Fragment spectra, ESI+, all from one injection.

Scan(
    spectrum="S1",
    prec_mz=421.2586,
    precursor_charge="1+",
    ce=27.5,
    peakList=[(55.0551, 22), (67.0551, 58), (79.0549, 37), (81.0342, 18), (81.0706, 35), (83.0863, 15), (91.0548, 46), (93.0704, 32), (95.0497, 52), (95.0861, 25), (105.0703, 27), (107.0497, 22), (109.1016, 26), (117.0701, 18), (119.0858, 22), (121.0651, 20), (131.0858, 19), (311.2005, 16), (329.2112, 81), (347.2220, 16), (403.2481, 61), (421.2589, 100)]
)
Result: Ion formula C24H37O6+; adduct and structure open. Estimated probability 0.99.
Assigned peaks: 55.0551: C4H7+ | 67.0551: C5H7+ | 79.0549: C6H7+ | 81.0342: C5H5O+ | 81.0706: C6H9+ | 83.0863: C6H11+ | 91.0548: C7H7+ | 93.0704: C7H9+ | 95.0497: C6H7O+ | 95.0861: C7H11+ | 105.0703: C8H9+ | 107.0497: C7H7O+ | 109.1016: C8H13+ | 117.0701: C9H9+ | 119.0858: C9H11+ | 121.0651: C8H9O+ | 131.0858: C10H11+ | 311.2005: C21H27O2+ (loss of C3H10O4) | 329.2112: C21H29O3+ (loss of C3H8O3) | 347.2220: C21H31O4+ (loss of C3H6O2) | 403.2481: C24H35O5+ (loss of H2O) | 421.2589: precursor

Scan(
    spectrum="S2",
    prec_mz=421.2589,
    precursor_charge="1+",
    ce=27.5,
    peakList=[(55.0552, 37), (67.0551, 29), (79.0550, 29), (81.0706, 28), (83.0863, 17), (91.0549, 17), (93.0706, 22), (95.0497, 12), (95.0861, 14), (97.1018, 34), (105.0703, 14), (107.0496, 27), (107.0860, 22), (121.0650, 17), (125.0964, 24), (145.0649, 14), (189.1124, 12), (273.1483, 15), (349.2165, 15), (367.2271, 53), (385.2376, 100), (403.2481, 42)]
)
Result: Ion formula C24H37O6+; adduct and structure open. Estimated probability 0.99.
Assigned peaks: 55.0552: C4H7+ | 67.0551: C5H7+ | 79.0550: C6H7+ | 81.0706: C6H9+ | 83.0863: C6H11+ | 91.0549: C7H7+ | 93.0706: C7H9+ | 95.0497: C6H7O+ | 95.0861: C7H11+ | 97.1018: C7H13+ | 105.0703: C8H9+ | 107.0496: C7H7O+ | 107.0860: C8H11+ | 121.0650: C8H9O+ | 125.0964: C8H13O+ | 145.0649: C10H9O+ | 189.1124: C9H17O4+ | 273.1483: C17H21O3+ (loss of C7H16O3) | 349.2165: C24H29O2+ (loss of H8O4) | 367.2271: C24H31O3+ (loss of 3 H2O) | 385.2376: C24H33O4+ (loss of 2 H2O) | 403.2481: C24H35O5+ (loss of H2O)

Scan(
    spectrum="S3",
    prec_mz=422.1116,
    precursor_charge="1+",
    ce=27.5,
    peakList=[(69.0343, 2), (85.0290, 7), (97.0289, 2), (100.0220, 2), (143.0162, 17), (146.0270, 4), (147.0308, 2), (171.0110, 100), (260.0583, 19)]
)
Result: Ion formula C16H24NO10S+; adduct and structure open. Estimated probability 0.98.
Assigned peaks: 85.0290: C4H5O2+ | 143.0162: C6H7O2S+ | 171.0110: C7H7O3S+

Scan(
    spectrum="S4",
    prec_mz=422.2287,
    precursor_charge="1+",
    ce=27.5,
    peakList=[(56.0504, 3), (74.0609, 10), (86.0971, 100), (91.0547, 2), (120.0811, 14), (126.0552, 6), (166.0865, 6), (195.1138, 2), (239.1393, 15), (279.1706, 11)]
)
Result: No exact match. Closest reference: 2-[(2R)-2-[(2R)-2-formamido-4-(methylsulfanyl)butanamido]-4-methylpentanamido]-3-phenylpropanoic acid, CSCCC(NC=O)C(=O)NC(CC(C)C)C(=O)NC(Cc1ccccc1)C(=O)O ([M+H]+ 438.2057), shifted by -15.9772 (+O -S). That gives C21H31N3O6 ([M+H]+). The scaffold is a hypothesis. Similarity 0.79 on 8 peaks.
Assigned peaks: 56.0504: C3H6N+ | 86.0971: C5H12N+ | 120.0811: C8H10N+ | 166.0865: C9H12NO2+ | 239.1393: C12H19N2O3+ (loss of C9H13NO3) | 279.1706: C15H23N2O3+ (loss of C6H9NO3)

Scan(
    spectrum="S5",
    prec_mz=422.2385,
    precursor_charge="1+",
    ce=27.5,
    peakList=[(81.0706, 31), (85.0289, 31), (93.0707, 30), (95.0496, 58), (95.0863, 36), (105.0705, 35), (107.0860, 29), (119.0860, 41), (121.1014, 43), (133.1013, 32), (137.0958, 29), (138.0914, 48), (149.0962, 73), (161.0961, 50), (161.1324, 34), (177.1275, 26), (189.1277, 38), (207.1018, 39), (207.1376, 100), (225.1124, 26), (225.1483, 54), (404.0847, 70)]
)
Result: Ion formula C19H36NO9+; adduct and structure open. Estimated probability 0.98.
Assigned peaks: 81.0706: C6H9+ | 85.0289: C4H5O2+ | 93.0707: C7H9+ | 95.0496: C6H7O+ | 95.0863: C7H11+ | 105.0705: C8H9+ | 107.0860: C8H11+ | 119.0860: C9H11+ | 121.1014: C9H13+ | 133.1013: C10H13+ | 137.0958: C9H13O+ | 149.0962: C10H13O+ | 161.0961: C11H13O+ | 161.1324: C12H17+ | 177.1275: C12H17O+ | 189.1277: C13H17O+ | 207.1018: C12H15O3+ | 207.1376: C13H19O2+ | 225.1124: C12H17O4+ (loss of C7H19NO5) | 225.1483: C13H21O3+ (loss of C6H15NO6)

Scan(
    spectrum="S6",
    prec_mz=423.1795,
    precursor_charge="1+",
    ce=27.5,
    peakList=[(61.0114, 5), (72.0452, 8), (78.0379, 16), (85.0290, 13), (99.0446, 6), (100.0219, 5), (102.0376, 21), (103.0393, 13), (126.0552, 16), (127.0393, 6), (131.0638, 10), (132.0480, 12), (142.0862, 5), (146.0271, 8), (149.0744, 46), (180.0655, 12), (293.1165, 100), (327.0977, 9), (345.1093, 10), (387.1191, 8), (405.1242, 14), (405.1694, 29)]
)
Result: Ion C17H31N2O8S+, likely [M+H]+ of C17H30N2O8S; structure open. Estimated probability 0.95.
Ranked candidates for C17H30N2O8S [M+H]+: CC(C)(CO)C(O)C(=O)NCCC(=O)NCCSC(=O)CC(O)CCC(=O)O: 11% | CC(O)(CC(=O)O)CC(=O)SCCNC(=O)CCNC(=O)C(O)C(C)(C)CO (in silico): 5% | other: 84%
Assigned peaks: 61.0114: C2H5S+ | 72.0452: C3H6NO+ | 78.0379: C2H8NS+ | 85.0290: C4H5O2+ | 99.0446: C5H7O2+ | 100.0219: C4H6NS+ | 102.0376: C4H8NS+ | 103.0393: C4H7O3+ | 126.0552: C6H8NO2+ | 127.0393: C6H7O3+ | 131.0638: C5H11N2S+ | 132.0480: C5H10NOS+ | 142.0862: C7H12NO2+ | 146.0271: C5H8NO2S+ | 149.0744: C5H13N2OS+ | 180.0655: C9H10NO3+ | 293.1165: C11H21N2O5S+ (loss of C6H10O3) | 405.1694: C17H29N2O7S+ (loss of H2O)

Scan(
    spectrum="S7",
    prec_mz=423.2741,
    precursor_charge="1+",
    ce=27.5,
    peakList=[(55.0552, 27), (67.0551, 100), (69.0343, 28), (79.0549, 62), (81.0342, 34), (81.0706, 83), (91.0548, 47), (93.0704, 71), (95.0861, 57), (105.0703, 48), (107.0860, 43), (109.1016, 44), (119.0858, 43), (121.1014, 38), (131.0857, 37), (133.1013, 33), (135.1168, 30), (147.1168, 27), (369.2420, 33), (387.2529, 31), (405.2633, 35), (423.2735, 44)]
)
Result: Ion formula C24H39O6+; adduct and structure open. Estimated probability 0.99.
Assigned peaks: 55.0552: C4H7+ | 67.0551: C5H7+ | 69.0343: C4H5O+ | 79.0549: C6H7+ | 81.0342: C5H5O+ | 81.0706: C6H9+ | 91.0548: C7H7+ | 93.0704: C7H9+ | 95.0861: C7H11+ | 105.0703: C8H9+ | 107.0860: C8H11+ | 109.1016: C8H13+ | 119.0858: C9H11+ | 121.1014: C9H13+ | 131.0857: C10H11+ | 133.1013: C10H13+ | 135.1168: C10H15+ | 147.1168: C11H15+ | 369.2420: C24H33O3+ (loss of 3 H2O) | 387.2529: C24H35O4+ (loss of 2 H2O) | 405.2633: C24H37O5+ (loss of H2O) | 423.2735: precursor

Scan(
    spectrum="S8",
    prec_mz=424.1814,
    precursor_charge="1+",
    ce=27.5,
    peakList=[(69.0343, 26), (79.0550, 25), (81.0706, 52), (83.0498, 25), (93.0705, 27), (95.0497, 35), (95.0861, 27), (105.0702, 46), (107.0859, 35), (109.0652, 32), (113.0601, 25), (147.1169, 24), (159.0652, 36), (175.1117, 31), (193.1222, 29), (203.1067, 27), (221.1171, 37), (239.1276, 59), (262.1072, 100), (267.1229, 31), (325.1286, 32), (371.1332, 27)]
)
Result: Best ion formula, uncertain: C17H30NO11+. Estimated probability 0.58.
Assigned peaks: 69.0343: C4H5O+ | 79.0550: C6H7+ | 81.0706: C6H9+ | 83.0498: C5H7O+ | 93.0705: C7H9+ | 95.0497: C6H7O+ | 95.0861: C7H11+ | 105.0702: C8H9+ | 107.0859: C8H11+ | 109.0652: C7H9O+ | 113.0601: C6H9O2+ | 147.1169: C11H15+ | 159.0652: C7H11O4+ | 175.1117: C12H15O+ | 193.1222: C12H17O2+ | 203.1067: C13H15O2+ | 221.1171: C13H17O3+ | 239.1276: C13H19O4+ (loss of C4H11NO7) | 262.1072: C14H16NO4+ (loss of C3H14O7) | 267.1229: C14H19O5+ (loss of C3H11NO6) | 325.1286: C16H21O7+ (loss of CH9NO4) | 371.1332: C17H23O9+ (loss of 2 H2O + NH3)

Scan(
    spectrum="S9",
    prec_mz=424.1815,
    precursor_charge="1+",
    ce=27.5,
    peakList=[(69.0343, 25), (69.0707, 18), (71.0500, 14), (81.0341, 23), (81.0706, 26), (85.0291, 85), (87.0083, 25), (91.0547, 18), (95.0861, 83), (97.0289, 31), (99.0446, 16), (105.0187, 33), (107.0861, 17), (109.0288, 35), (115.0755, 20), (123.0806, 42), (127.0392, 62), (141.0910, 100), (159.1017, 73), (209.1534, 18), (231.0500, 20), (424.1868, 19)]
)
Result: Ion formula C17H30NO11+; adduct and structure open. Estimated probability 1.00.
Assigned peaks: 69.0343: C4H5O+ | 69.0707: C5H9+ | 71.0500: C4H7O+ | 81.0341: C5H5O+ | 81.0706: C6H9+ | 85.0291: C4H5O2+ | 87.0083: C3H3O3+ | 91.0547: C7H7+ | 95.0861: C7H11+ | 97.0289: C5H5O2+ | 99.0446: C5H7O2+ | 105.0187: C3H5O4+ | 107.0861: C8H11+ | 109.0288: C6H5O2+ | 115.0755: C6H11O2+ | 123.0806: C8H11O+ | 127.0392: C6H7O3+ | 141.0910: C8H13O2+ | 159.1017: C8H15O3+ | 209.1534: C13H21O2+ | 231.0500: C9H11O7+ (loss of C8H19NO4) | 424.1868: precursor

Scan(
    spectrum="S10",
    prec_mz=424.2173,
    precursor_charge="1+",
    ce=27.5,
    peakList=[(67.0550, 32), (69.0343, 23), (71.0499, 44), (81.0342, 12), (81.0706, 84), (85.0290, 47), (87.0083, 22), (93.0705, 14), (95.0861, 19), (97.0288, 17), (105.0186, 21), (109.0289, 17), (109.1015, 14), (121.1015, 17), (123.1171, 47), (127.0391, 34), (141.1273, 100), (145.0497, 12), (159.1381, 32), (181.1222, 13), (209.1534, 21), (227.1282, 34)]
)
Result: Ion C18H34NO10+, likely [M+NH4]+ of C18H30O10; structure open. Estimated probability 1.00.
Assigned peaks: 67.0550: C5H7+ | 69.0343: C4H5O+ | 71.0499: C4H7O+ | 81.0342: C5H5O+ | 81.0706: C6H9+ | 85.0290: C4H5O2+ | 87.0083: C3H3O3+ | 93.0705: C7H9+ | 95.0861: C7H11+ | 97.0288: C5H5O2+ | 105.0186: C3H5O4+ | 109.0289: C6H5O2+ | 109.1015: C8H13+ | 121.1015: C9H13+ | 123.1171: C9H15+ | 127.0391: C6H7O3+ | 141.1273: C9H17O+ | 145.0497: C6H9O4+ | 159.1381: C9H19O2+ | 181.1222: C11H17O2+ | 209.1534: C13H21O2+ | 227.1282: C12H19O4+ (loss of C6H15NO6)

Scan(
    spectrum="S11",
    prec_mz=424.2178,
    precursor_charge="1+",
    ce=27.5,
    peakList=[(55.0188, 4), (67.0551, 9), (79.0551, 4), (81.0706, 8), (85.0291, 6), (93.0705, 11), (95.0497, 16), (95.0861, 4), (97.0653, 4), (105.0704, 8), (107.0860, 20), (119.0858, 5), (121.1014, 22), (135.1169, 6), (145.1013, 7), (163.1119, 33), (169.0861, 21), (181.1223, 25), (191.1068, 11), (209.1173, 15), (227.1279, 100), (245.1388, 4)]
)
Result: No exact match. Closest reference: 12:4+3O fatty acyl hexoside, O=C(O)CC1CCC(=O)C1CC=CCCOC1OC(CO)C(O)C(O)C1O ([M+NH4]+ 406.2072), shifted by +18.0106 (+H2O). That gives C18H34NO10+. The link is tentative.
Assigned peaks: 55.0188: C3H3O+ | 67.0551: C5H7+ | 79.0551: C6H7+ | 81.0706: C6H9+ | 85.0291: C4H5O2+ | 93.0705: C7H9+ | 95.0497: C6H7O+ | 97.0653: C6H9O+ | 105.0704: C8H9+ | 107.0860: C8H11+ | 119.0858: C9H11+ | 121.1014: C9H13+ | 135.1169: C10H15+ | 145.1013: C11H13+ | 163.1119: C11H15O+ | 181.1223: C11H17O2+ | 191.1068: C12H15O2+ | 209.1173: C12H17O3+ | 227.1279: C12H19O4+ (loss of C6H15NO6) | 245.1388: C12H21O5+ (loss of C6H13NO5)

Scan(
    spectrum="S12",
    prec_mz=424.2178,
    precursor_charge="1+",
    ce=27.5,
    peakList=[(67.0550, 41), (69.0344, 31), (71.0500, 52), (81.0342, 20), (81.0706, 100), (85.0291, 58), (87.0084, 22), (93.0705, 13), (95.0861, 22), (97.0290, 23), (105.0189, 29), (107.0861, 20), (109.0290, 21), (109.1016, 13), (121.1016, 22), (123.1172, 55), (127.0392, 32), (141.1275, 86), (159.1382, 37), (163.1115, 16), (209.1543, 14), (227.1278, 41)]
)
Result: Ion C18H34NO10+, likely [M+NH4]+ of C18H30O10; structure open. Estimated probability 1.00.
Assigned peaks: 67.0550: C5H7+ | 69.0344: C4H5O+ | 71.0500: C4H7O+ | 81.0342: C5H5O+ | 81.0706: C6H9+ | 85.0291: C4H5O2+ | 87.0084: C3H3O3+ | 93.0705: C7H9+ | 95.0861: C7H11+ | 97.0290: C5H5O2+ | 105.0189: C3H5O4+ | 107.0861: C8H11+ | 109.0290: C6H5O2+ | 109.1016: C8H13+ | 121.1016: C9H13+ | 123.1172: C9H15+ | 127.0392: C6H7O3+ | 141.1275: C9H17O+ | 159.1382: C9H19O2+ | 163.1115: C11H15O+ | 209.1543: C13H21O2+ | 227.1278: C12H19O4+ (loss of C6H15NO6)

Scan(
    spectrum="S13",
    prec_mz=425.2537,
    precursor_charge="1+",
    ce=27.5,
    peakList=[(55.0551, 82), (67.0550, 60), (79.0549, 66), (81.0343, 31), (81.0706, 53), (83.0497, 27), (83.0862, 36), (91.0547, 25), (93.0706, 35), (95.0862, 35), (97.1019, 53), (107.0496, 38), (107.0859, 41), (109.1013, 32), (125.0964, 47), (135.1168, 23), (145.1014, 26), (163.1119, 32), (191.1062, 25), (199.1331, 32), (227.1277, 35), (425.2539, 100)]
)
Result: Ion formula C23H37O7+; adduct and structure open. Estimated probability 0.99.
Assigned peaks: 55.0551: C4H7+ | 67.0550: C5H7+ | 79.0549: C6H7+ | 81.0343: C5H5O+ | 81.0706: C6H9+ | 83.0497: C5H7O+ | 83.0862: C6H11+ | 91.0547: C7H7+ | 93.0706: C7H9+ | 95.0862: C7H11+ | 97.1019: C7H13+ | 107.0496: C7H7O+ | 107.0859: C8H11+ | 109.1013: C8H13+ | 125.0964: C8H13O+ | 135.1168: C10H15+ | 145.1014: C11H13+ | 163.1119: C11H15O+ | 191.1062: C12H15O2+ | 199.1331: C11H19O3+ | 227.1277: C12H19O4+ (loss of C11H18O3) | 425.2539: precursor

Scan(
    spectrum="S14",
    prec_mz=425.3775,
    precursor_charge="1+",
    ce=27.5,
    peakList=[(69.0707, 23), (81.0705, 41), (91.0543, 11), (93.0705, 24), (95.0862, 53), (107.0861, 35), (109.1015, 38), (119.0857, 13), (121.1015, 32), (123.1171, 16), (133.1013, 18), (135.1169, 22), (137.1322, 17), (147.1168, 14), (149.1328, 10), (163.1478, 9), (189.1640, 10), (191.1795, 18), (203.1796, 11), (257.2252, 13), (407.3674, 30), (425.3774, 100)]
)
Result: Ion formula C30H49O+; adduct and structure open. Class: Prenol lipids. Estimated probability 0.99.
Assigned peaks: 69.0707: C5H9+ | 81.0705: C6H9+ | 91.0543: C7H7+ | 93.0705: C7H9+ | 95.0862: C7H11+ | 107.0861: C8H11+ | 109.1015: C8H13+ | 119.0857: C9H11+ | 121.1015: C9H13+ | 123.1171: C9H15+ | 133.1013: C10H13+ | 135.1169: C10H15+ | 137.1322: C10H17+ | 147.1168: C11H15+ | 149.1328: C11H17+ | 163.1478: C12H19+ | 189.1640: C14H21+ | 191.1795: C14H23+ | 203.1796: C15H23+ | 407.3674: C30H47+ (loss of H2O) | 425.3774: precursor

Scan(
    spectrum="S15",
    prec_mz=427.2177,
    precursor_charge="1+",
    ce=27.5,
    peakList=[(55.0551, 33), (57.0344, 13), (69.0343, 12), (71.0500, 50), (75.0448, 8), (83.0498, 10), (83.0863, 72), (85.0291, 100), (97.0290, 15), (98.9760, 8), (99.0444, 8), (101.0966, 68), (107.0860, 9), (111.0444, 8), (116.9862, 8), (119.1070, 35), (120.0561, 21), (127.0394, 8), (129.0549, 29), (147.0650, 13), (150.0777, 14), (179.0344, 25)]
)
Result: Ion C18H35O11+, likely [M+H]+ of C18H34O11; structure open. Estimated probability 0.96.
Assigned peaks: 55.0551: C4H7+ | 57.0344: C3H5O+ | 69.0343: C4H5O+ | 71.0500: C4H7O+ | 75.0448: C3H7O2+ | 83.0498: C5H7O+ | 83.0863: C6H11+ | 85.0291: C4H5O2+ | 97.0290: C5H5O2+ | 99.0444: C5H7O2+ | 101.0966: C6H13O+ | 107.0860: C8H11+ | 111.0444: C6H7O2+ | 119.1070: C6H15O2+ | 127.0394: C6H7O3+ | 129.0549: C6H9O3+ | 147.0650: C6H11O4+ | 179.0344: C9H7O4+

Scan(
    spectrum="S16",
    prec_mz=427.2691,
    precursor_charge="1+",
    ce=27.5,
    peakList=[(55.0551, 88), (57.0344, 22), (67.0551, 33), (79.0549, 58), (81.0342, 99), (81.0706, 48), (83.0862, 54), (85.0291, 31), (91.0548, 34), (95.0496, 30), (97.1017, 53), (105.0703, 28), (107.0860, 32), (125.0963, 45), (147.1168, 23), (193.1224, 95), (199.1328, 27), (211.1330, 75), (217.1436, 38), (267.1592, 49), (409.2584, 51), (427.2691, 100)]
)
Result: Ion formula C23H39O7+; adduct and structure open. Estimated probability 0.95.
Assigned peaks: 55.0551: C4H7+ | 57.0344: C3H5O+ | 67.0551: C5H7+ | 79.0549: C6H7+ | 81.0342: C5H5O+ | 81.0706: C6H9+ | 83.0862: C6H11+ | 85.0291: C4H5O2+ | 91.0548: C7H7+ | 95.0496: C6H7O+ | 97.1017: C7H13+ | 105.0703: C8H9+ | 107.0860: C8H11+ | 125.0963: C8H13O+ | 147.1168: C11H15+ | 193.1224: C12H17O2+ | 199.1328: C11H19O3+ | 211.1330: C12H19O3+ | 217.1436: C11H21O4+ | 267.1592: C15H23O4+ (loss of C8H16O3) | 409.2584: C23H37O6+ (loss of H2O) | 427.2691: precursor

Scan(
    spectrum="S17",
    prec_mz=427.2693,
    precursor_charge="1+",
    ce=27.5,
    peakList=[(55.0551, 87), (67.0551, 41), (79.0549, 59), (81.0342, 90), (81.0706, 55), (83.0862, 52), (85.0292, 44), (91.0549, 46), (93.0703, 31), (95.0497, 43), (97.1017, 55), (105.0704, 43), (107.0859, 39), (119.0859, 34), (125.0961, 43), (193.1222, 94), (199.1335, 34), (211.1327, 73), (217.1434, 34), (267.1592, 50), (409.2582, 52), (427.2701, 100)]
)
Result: Ion formula C23H39O7+; adduct and structure open. Estimated probability 0.95.
Assigned peaks: 55.0551: C4H7+ | 67.0551: C5H7+ | 79.0549: C6H7+ | 81.0342: C5H5O+ | 81.0706: C6H9+ | 83.0862: C6H11+ | 85.0292: C4H5O2+ | 91.0549: C7H7+ | 93.0703: C7H9+ | 95.0497: C6H7O+ | 97.1017: C7H13+ | 105.0704: C8H9+ | 107.0859: C8H11+ | 119.0859: C9H11+ | 125.0961: C8H13O+ | 193.1222: C12H17O2+ | 199.1335: C11H19O3+ | 211.1327: C12H19O3+ | 217.1434: C11H21O4+ | 267.1592: C15H23O4+ (loss of C8H16O3) | 409.2582: C23H37O6+ (loss of H2O) | 427.2701: precursor

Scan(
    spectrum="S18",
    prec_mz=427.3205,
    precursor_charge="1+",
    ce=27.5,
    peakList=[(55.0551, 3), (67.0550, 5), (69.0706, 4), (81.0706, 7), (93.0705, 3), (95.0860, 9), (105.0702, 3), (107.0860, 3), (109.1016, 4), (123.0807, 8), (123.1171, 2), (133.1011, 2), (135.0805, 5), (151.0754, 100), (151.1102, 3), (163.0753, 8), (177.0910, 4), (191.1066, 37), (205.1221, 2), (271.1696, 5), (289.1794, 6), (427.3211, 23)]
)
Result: Ion formula C28H43O3+; adduct and structure open. Class: Prenol lipids. Estimated probability 1.00.
Ranked candidates for C28H42O3 [M+H]+: 13'-Hydroxy-gamma-tocotrienol, CC(=CCCC(C)=CCCC(C)=CCCC1(C)CCc2cc(O)c(C)c(C)c2O1)CO: 16% | other: 84%
Assigned peaks: 67.0550: C5H7+ | 81.0706: C6H9+ | 95.0860: C7H11+ | 109.1016: C8H13+ | 123.0807: C8H11O+ | 135.0805: C9H11O+ | 151.0754: C9H11O2+ | 163.0753: C10H11O2+ | 177.0910: C11H13O2+ | 191.1066: C12H15O2+ | 271.1696: C18H23O2+ (loss of C10H20O) | 289.1794: C18H25O3+ (loss of C10H18) | 427.3211: precursor

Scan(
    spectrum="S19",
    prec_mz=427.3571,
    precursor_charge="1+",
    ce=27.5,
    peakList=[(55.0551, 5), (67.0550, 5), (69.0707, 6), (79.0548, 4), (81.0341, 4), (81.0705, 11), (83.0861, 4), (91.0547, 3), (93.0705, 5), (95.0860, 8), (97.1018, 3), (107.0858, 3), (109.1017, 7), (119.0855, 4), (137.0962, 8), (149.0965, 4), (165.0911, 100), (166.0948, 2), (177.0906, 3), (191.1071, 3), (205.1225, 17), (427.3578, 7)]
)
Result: Ion formula C29H47O2+; adduct and structure open. Class: Prenol lipids. Estimated probability 1.00.
Ranked candidates for C29H46O2 [M+H]+: CC(C)=CCCC(C)=CCCC(C)CCCC1(C)CCc2c(C)c(O)c(C)c(C)c2O1: 46% | CC(C)=CCCC(C)=CCCC(C)=CCCC(C)CCc1c(C)c(O)c(C)c(C)c1O: 6% | other: 48%
Assigned peaks: 55.0551: C4H7+ | 67.0550: C5H7+ | 69.0707: C5H9+ | 81.0705: C6H9+ | 83.0861: C6H11+ | 93.0705: C7H9+ | 95.0860: C7H11+ | 109.1017: C8H13+ | 137.0962: C9H13O+ | 165.0911: C10H13O2+ | 205.1225: C13H17O2+ | 427.3578: precursor

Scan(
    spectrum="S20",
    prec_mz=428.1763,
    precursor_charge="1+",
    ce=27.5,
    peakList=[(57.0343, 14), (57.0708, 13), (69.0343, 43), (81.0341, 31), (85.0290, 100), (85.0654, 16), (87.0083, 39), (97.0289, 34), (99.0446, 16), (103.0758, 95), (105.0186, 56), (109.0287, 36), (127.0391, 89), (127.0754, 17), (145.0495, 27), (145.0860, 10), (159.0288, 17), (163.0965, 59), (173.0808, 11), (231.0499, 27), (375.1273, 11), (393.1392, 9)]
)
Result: Ion C16H30NO12+, likely [M+NH4]+ of C16H26O12; structure open. Estimated probability 0.95.
Assigned peaks: 57.0343: C3H5O+ | 57.0708: C4H9+ | 69.0343: C4H5O+ | 81.0341: C5H5O+ | 85.0290: C4H5O2+ | 85.0654: C5H9O+ | 87.0083: C3H3O3+ | 97.0289: C5H5O2+ | 99.0446: C5H7O2+ | 103.0758: C5H11O2+ | 105.0186: C3H5O4+ | 109.0287: C6H5O2+ | 127.0391: C6H7O3+ | 127.0754: C7H11O2+ | 145.0495: C6H9O4+ | 145.0860: C7H13O3+ | 159.0288: C6H7O5+ | 163.0965: C7H15O4+ | 173.0808: C8H13O4+ | 231.0499: C9H11O7+ (loss of C7H19NO5) | 393.1392: C16H25O11+ (loss of H2O + NH3)

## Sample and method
Source given for the study: Causonis japonica
Instrument: Q Exactive
Project: Reference metabolome of Causonis japonica, several tissues, redundant spectra removed
